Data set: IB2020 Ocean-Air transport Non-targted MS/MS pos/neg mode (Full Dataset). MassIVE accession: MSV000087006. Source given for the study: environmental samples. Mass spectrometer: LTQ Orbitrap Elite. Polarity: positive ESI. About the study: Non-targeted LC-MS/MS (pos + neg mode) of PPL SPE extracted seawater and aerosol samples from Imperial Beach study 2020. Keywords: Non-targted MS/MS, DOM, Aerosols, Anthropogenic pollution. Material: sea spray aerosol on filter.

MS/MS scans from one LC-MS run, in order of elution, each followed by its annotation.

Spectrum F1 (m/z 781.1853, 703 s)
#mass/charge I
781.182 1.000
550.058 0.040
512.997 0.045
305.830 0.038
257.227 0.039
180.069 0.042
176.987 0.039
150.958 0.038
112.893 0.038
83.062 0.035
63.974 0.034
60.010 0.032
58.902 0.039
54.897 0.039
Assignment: No confident match or formula.

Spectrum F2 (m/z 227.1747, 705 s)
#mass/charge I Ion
227.175 1.000 precursor
209.164 0.426 C12H21N2O+ (H2O lost)
139.086 0.007
117.138 0.016
100.111 0.625 C6H14N+
90.976 0.046
83.085 0.009
Assignment: The ion is C12H23N2O2+. Estimated probability 1.00.

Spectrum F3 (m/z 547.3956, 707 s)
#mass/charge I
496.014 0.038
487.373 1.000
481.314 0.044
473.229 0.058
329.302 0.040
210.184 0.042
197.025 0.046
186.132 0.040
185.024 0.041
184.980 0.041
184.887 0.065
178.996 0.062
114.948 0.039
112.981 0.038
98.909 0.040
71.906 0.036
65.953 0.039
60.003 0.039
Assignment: No annotation.

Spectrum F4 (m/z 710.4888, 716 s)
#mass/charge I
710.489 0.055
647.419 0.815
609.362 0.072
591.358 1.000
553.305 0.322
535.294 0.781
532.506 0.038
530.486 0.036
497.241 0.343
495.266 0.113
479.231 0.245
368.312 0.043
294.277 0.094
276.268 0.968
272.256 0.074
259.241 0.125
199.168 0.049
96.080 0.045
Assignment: Unknown.

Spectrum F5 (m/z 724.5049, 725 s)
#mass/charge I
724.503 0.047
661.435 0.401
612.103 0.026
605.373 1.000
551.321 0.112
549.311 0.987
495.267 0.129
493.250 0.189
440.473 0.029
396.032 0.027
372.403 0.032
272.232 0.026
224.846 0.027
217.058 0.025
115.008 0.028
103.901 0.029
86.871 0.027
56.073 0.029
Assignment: Unknown.
